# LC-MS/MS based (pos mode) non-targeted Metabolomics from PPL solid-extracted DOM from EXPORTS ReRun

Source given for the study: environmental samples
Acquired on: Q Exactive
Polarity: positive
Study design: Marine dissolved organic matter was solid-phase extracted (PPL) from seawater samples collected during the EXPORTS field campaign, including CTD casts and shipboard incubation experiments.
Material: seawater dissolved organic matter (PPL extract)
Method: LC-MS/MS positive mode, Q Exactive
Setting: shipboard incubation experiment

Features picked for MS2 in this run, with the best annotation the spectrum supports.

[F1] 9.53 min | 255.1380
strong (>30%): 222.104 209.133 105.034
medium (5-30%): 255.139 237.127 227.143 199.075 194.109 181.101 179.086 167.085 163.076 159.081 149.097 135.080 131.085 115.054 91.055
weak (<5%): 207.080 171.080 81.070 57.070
Ion formula C17H19O2+; adduct and structure open. Confidence 1.00.
Annotated peaks: 57.070: C4H9+; 91.055: C7H7+; 105.034: C7H5O+; 115.054: C9H7+; 131.085: C10H11+; 135.080: C9H11O+; 149.097: C10H13O+; 159.081: C11H11O+; 163.076: C10H11O2+; 167.085: C13H11+; 179.086: C14H11+; 181.101: C14H13+; 194.109: C15H14+•; 199.075: C13H11O2+; 209.133: C16H17+; 222.104: C16H14O+•; 237.127: C17H17O+; 255.139: C17H19O2+ precursor

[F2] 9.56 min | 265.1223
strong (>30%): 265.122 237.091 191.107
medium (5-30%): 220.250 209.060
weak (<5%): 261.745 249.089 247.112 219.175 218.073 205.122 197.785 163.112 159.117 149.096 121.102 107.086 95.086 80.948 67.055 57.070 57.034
Ion formula C18H17O2+; adduct and structure open. Confidence 0.99.
Annotated peaks: 57.034: C3H5O+; 57.070: C4H9+; 67.055: C5H7+; 95.086: C7H11+; 107.086: C8H11+; 149.096: C10H13O+; 209.060: C14H9O2+; 237.091: C16H13O2+; 247.112: C18H15O+; 265.122: C18H17O2+ precursor

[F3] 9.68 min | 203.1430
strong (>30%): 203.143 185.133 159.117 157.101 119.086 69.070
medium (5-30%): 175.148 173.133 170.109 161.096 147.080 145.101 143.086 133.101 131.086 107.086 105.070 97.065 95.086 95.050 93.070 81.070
Ion formula C14H19O+; adduct and structure open. Confidence 1.00.
Annotated peaks: 69.070: C5H9+; 81.070: C6H9+; 93.070: C7H9+; 95.050: C6H7O+; 95.086: C7H11+; 97.065: C6H9O+; 105.070: C8H9+; 107.086: C8H11+; 119.086: C9H11+; 131.086: C10H11+; 133.101: C10H13+; 143.086: C11H11+; 145.101: C11H13+; 147.080: C10H11O+; 157.101: C12H13+; 159.117: C12H15+; 161.096: C11H13O+; 170.109: C13H14+•; 173.133: C13H17+; 175.148: C13H19+; 185.133: C14H17+; 203.143: C14H19O+ precursor

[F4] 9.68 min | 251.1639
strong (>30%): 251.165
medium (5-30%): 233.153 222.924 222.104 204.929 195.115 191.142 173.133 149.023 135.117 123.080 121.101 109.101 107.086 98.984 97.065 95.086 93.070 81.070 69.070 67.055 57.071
Ion formula C15H23O3+; adduct and structure open. Confidence 1.00.
Annotated peaks: 57.071: C4H9+; 67.055: C5H7+; 69.070: C5H9+; 81.070: C6H9+; 93.070: C7H9+; 95.086: C7H11+; 97.065: C6H9O+; 107.086: C8H11+; 109.101: C8H13+; 121.101: C9H13+; 123.080: C8H11O+; 135.117: C10H15+; 173.133: C13H17+; 251.165: C15H23O3+ precursor

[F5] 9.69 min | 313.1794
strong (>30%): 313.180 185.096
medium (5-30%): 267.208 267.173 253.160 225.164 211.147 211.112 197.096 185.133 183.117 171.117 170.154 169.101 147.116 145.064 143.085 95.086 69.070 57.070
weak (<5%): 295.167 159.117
Ion formula C20H25O3+; adduct and structure open. Confidence 1.00.
Annotated peaks: 57.070: C4H9+; 69.070: C5H9+; 95.086: C7H11+; 143.085: C11H11+; 145.064: C10H9O+; 147.116: C11H15+; 159.117: C12H15+; 169.101: C13H13+; 171.117: C13H15+; 183.117: C14H15+; 185.096: C13H13O+; 185.133: C14H17+; 197.096: C14H13O+; 211.112: C15H15O+; 225.164: C17H21+; 253.160: C18H21O+; 313.180: C20H25O3+ precursor

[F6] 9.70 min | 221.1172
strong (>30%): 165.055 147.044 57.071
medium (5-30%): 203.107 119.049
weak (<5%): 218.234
Ion C13H17O3+, likely [M+H]+ of C13H16O3; structure open. Confidence 1.00.
Candidates for C13H16O3 [M+H]+, with the chance of each: 3-(3-tert-butyl-4-hydroxyphenyl)prop-2-enoic acid, CC(C)(C)c1cc(C=CC(=O)O)ccc1O: 47%; 3-(4-butoxyphenyl)prop-2-enoic acid, CCCCOc1ccc(C=CC(=O)O)cc1: 6%; 3-(5-tert-butyl-2-hydroxyphenyl)prop-2-enoic acid, CC(C)(C)c1ccc(O)c(C=CC(=O)O)c1: 5%; 3-[4-(2-methylpropoxy)phenyl]prop-2-enoic acid, CC(C)COc1ccc(C=CC(=O)O)cc1: 4%; not listed: 38%
Annotated peaks: 57.071: C4H9+; 119.049: C8H7O+; 147.044: C9H7O2+; 165.055: C9H9O3+; 203.107: C13H15O2+

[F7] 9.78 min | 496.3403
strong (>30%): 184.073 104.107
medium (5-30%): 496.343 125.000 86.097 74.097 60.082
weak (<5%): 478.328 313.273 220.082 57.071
Lipid: LPC 16:0 (C24H50NO7P, [M+H]+). The spectrum gives chain length, not branching or attachment site.
Annotated peaks: 60.082: C3H10N+; 74.097: C4H12N+; 86.097: C5H12N+; 104.107: C5H14NO+; 125.000: C2H6O4P+; 184.073: C5H15NO4P+; 496.343: C24H51NO7P+ precursor

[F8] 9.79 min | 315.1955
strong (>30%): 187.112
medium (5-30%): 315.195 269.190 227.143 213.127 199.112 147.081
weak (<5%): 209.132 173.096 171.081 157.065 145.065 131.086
Putatively 1,4a-dimethyl-9-oxo-7-propan-2-yl-3,4,10,10a-tetrahydro-2H-phenanthrene-1-carboxylic acid (C20H26O3, [M+H]+): CC(C)c1ccc2c(c1)C(=O)CC1C(C)(C(=O)O)CCCC21C Regioisomers cannot be ruled out by MS2.
Annotated peaks: 131.086: C10H11+; 145.065: C10H9O+; 147.081: C10H11O+; 171.081: C12H11O+; 173.096: C12H13O+; 187.112: C13H15O+; 199.112: C14H15O+; 209.132: C16H17+; 213.127: C15H17O+; 227.143: C16H19O+; 269.190: C19H25O+; 315.195: C20H27O3+ precursor

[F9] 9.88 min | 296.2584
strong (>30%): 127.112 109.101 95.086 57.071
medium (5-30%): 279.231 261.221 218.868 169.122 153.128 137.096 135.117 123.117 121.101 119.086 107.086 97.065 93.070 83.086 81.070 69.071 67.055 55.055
Ion formula C18H34NO2+; adduct and structure open. Confidence 0.99.
Annotated peaks: 55.055: C4H7+; 57.071: C4H9+; 67.055: C5H7+; 69.071: C5H9+; 81.070: C6H9+; 83.086: C6H11+; 93.070: C7H9+; 95.086: C7H11+; 97.065: C6H9O+; 107.086: C8H11+; 109.101: C8H13+; 119.086: C9H11+; 121.101: C9H13+; 123.117: C9H15+; 127.112: C8H15O+; 135.117: C10H15+; 137.096: C9H13O+; 153.128: C10H17O+; 169.122: C10H17O2+

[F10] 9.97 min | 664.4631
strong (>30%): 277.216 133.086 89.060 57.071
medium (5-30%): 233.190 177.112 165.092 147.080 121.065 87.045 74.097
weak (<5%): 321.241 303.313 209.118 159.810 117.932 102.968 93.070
Ion formula C34H66NO11+; adduct and structure open. Confidence 1.00.
Annotated peaks: 57.071: C4H9+; 87.045: C4H7O2+; 89.060: C4H9O2+; 121.065: C8H9O+; 133.086: C6H13O3+; 165.092: C10H13O2+; 177.112: C8H17O4+; 209.118: C12H17O3+; 233.190: C16H25O+; 277.216: C18H29O2+

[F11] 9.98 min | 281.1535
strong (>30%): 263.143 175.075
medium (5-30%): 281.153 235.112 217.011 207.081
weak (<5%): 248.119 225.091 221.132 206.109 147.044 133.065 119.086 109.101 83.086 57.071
Ion C19H21O2+, likely [M+H]+ of C19H20O2; structure open. Confidence 0.83.
Annotated peaks: 175.075: C11H11O2+; 207.081: C15H11O+; 235.112: C17H15O+; 263.143: C19H19O+; 281.153: C19H21O2+ precursor

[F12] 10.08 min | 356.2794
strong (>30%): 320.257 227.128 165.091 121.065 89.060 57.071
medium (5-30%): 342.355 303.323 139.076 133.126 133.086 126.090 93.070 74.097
Ion formula C20H38NO4+; adduct and structure open. Class: Benzene and substituted derivatives. Confidence 1.00.
Annotated peaks: 57.071: C4H9+; 93.070: C7H9+; 121.065: C8H9O+; 139.076: C8H11O2+; 165.091: C10H13O2+; 227.128: C12H19O4+

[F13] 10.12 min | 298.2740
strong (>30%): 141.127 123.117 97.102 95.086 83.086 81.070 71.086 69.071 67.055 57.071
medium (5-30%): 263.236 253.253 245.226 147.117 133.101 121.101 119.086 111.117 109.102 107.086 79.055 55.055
Ion formula C18H36NO2+; adduct and structure open. Class: Fatty Acyls. Confidence 1.00.
Annotated peaks: 55.055: C4H7+; 57.071: C4H9+; 67.055: C5H7+; 69.071: C5H9+; 71.086: C5H11+; 79.055: C6H7+; 81.070: C6H9+; 83.086: C6H11+; 95.086: C7H11+; 97.102: C7H13+; 107.086: C8H11+; 109.102: C8H13+; 111.117: C8H15+; 119.086: C9H11+; 121.101: C9H13+; 123.117: C9H15+; 133.101: C10H13+; 141.127: C9H17O+; 147.117: C11H15+; 245.226: C18H29+; 253.253: C17H33O+

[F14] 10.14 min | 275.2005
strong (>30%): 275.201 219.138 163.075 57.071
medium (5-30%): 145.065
Ion C18H27O2+, likely [M+H]+ of C18H26O2; structure open. Confidence 0.92.
Candidates for C18H26O2 [M+H]+, with the chance of each: 4-(3,5-ditert-butyl-4-hydroxyphenyl)but-3-en-2-one, CC(=O)C=Cc1cc(C(C)(C)C)c(O)c(C(C)(C)C)c1: 20%; 3-(3,5-ditert-butyl-4-hydroxyphenyl)-2-methylprop-2-enal, CC(C=O)=Cc1cc(C(C)(C)C)c(O)c(C(C)(C)C)c1: 15%; not listed: 65%
Annotated peaks: 57.071: C4H9+; 145.065: C10H9O+; 163.075: C10H11O2+; 219.138: C14H19O2+; 275.201: C18H27O2+ precursor

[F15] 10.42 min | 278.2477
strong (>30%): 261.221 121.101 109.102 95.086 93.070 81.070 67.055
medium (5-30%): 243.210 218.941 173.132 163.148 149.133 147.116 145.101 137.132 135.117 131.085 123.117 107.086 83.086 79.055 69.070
Ion formula C18H32NO+; adduct and structure open. Confidence 0.98.
Annotated peaks: 67.055: C5H7+; 69.070: C5H9+; 79.055: C6H7+; 81.070: C6H9+; 83.086: C6H11+; 93.070: C7H9+; 95.086: C7H11+; 107.086: C8H11+; 109.102: C8H13+; 121.101: C9H13+; 123.117: C9H15+; 131.085: C10H11+; 135.117: C10H15+; 137.132: C10H17+; 145.101: C11H13+; 149.133: C11H17+; 163.148: C12H19+

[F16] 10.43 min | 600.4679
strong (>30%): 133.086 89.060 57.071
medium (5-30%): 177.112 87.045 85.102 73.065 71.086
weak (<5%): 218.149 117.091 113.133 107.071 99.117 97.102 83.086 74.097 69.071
Neutral formula C30H62O10 ([M+NH4]+); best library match Polidocanol, SMILES CCCCCCCCCCCCOCCOCCOCCOCCOCCOCCOCCOCCOCCO. Chain, branch and double-bond positions are not determined.
Annotated peaks: 57.071: C4H9+; 69.071: C5H9+; 71.086: C5H11+; 73.065: C4H9O+; 83.086: C6H11+; 85.102: C6H13+; 87.045: C4H7O2+; 89.060: C4H9O2+; 97.102: C7H13+; 99.117: C7H15+; 107.071: C4H11O3+; 113.133: C8H17+; 117.091: C6H13O2+; 133.086: C6H13O3+; 177.112: C8H17O4+

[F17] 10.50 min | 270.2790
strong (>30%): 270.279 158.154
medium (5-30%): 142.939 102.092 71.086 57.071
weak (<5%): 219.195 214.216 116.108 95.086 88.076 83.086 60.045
Ion C17H36NO+, likely [M+H]+ of C17H35NO; structure open. Confidence 0.97.
Candidates for C17H35NO [M+H]+, with the chance of each: N-(2-ethylhexyl)-3,5,5-trimethylhexanamide, CCCCC(CC)CNC(=O)CC(C)CC(C)(C)C: 14%; CCCCCCCCNC(=O)CC(C)CC(C)(C)C (in silico): 3%; not listed: 83%
Annotated peaks: 57.071: C4H9+; 60.045: C2H6NO+; 71.086: C5H11+; 88.076: C4H10NO+; 102.092: C5H12NO+; 158.154: C9H20NO+; 270.279: C17H36NO+ precursor

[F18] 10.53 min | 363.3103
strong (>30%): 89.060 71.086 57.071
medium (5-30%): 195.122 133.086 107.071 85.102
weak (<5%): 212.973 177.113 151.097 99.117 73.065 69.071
[M+H]+ of 3,6,9,12-Tetraoxatetracosan-1-ol (C20H42O5); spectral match. CCCCCCCCCCCCOCCOCCOCCOCCO Branching and double-bond position are not determined by this spectrum.
Annotated peaks: 57.071: C4H9+; 69.071: C5H9+; 71.086: C5H11+; 73.065: C4H9O+; 85.102: C6H13+; 99.117: C7H15+; 107.071: C4H11O3+; 151.097: C6H15O4+

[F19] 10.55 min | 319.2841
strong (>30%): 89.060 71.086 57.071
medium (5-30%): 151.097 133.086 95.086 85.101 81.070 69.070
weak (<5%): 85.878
[M+H]+ of Triethylene Glycol Monododecyl Ether (C18H38O4); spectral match. CCCCCCCCCCCCOCCOCCOCCO Chain, branch and double-bond positions are not determined.
Annotated peaks: 57.071: C4H9+; 69.070: C5H9+; 71.086: C5H11+; 85.101: C6H13+; 151.097: C6H15O4+

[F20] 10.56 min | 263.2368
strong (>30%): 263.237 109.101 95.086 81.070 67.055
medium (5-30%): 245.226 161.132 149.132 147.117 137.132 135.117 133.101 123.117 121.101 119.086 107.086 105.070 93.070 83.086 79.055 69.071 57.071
Ion formula C18H31O+; adduct and structure open. Confidence 1.00.
Annotated peaks: 57.071: C4H9+; 67.055: C5H7+; 69.071: C5H9+; 79.055: C6H7+; 81.070: C6H9+; 83.086: C6H11+; 93.070: C7H9+; 95.086: C7H11+; 105.070: C8H9+; 107.086: C8H11+; 109.101: C8H13+; 119.086: C9H11+; 121.101: C9H13+; 123.117: C9H15+; 133.101: C10H13+; 135.117: C10H15+; 137.132: C10H17+; 147.117: C11H15+; 149.132: C11H17+; 161.132: C12H17+; 245.226: C18H29+; 263.237: C18H31O+ precursor

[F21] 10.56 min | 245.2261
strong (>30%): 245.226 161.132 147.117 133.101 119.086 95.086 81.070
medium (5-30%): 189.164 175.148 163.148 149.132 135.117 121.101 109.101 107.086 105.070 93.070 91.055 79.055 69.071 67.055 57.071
Ion formula C18H29+; adduct and structure open. Confidence 1.00.
Annotated peaks: 57.071: C4H9+; 67.055: C5H7+; 69.071: C5H9+; 79.055: C6H7+; 81.070: C6H9+; 91.055: C7H7+; 93.070: C7H9+; 95.086: C7H11+; 105.070: C8H9+; 107.086: C8H11+; 109.101: C8H13+; 119.086: C9H11+; 121.101: C9H13+; 133.101: C10H13+; 135.117: C10H15+; 147.117: C11H15+; 149.132: C11H17+; 161.132: C12H17+; 163.148: C12H19+; 175.148: C13H19+; 189.164: C14H21+; 245.226: C18H29+ precursor

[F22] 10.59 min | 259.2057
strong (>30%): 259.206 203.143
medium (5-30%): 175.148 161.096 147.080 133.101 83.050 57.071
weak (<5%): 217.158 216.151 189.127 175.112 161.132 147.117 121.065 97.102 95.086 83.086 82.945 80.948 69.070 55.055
Ion formula C18H27O+; adduct and structure open. Confidence 0.99.
Annotated peaks: 57.071: C4H9+; 83.050: C5H7O+; 95.086: C7H11+; 97.102: C7H13+; 121.065: C8H9O+; 133.101: C10H13+; 147.080: C10H11O+; 161.096: C11H13O+; 175.112: C12H15O+; 175.148: C13H19+; 203.143: C14H19O+; 259.206: C18H27O+ precursor

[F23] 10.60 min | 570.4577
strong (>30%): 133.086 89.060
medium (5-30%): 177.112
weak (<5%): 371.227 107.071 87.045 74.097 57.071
Ion C29H64NO9+, likely [M+NH4]+ of C29H60O9; structure open. Confidence 0.96.
Candidates for C29H60O9 [M+NH4]+, with the chance of each: CCCCCCCCCCCC(C)OCCOCCOCCOCCOCCOCCOCCOCCO: 26%; CCCCCCCCCCCCCOCCOCCOCCOCCOCCOCCOCCOCCO: 14%; CCCCCCCCCCC(CC)OCCOCCOCCOCCOCCOCCOCCOCCO (in silico): 4%; CCCCCCC(CCCCCC)OCCOCCOCCOCCOCCOCCOCCOCCO (in silico): 3%; not listed: 53%
Annotated peaks: 89.060: C4H9O2+; 133.086: C6H13O3+; 177.112: C8H17O4+

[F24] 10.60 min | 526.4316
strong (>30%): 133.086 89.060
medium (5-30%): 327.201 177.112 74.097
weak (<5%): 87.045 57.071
Ion C27H60NO8+, likely [M+NH4]+ of C27H56O8; structure open. Confidence 0.98.
Candidates for C27H56O8 [M+NH4]+, with the chance of each: CCCCCCCCCCCCCOCCOCCOCCOCCOCCOCCOCCO: 19%; CCCCCCCCCCCC(C)OCCOCCOCCOCCOCCOCCOCCO (in silico): 10%; not listed: 71%
Annotated peaks: 327.201: C14H31O8+

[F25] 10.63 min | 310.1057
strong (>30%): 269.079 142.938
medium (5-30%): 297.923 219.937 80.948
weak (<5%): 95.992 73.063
No confident match or formula.
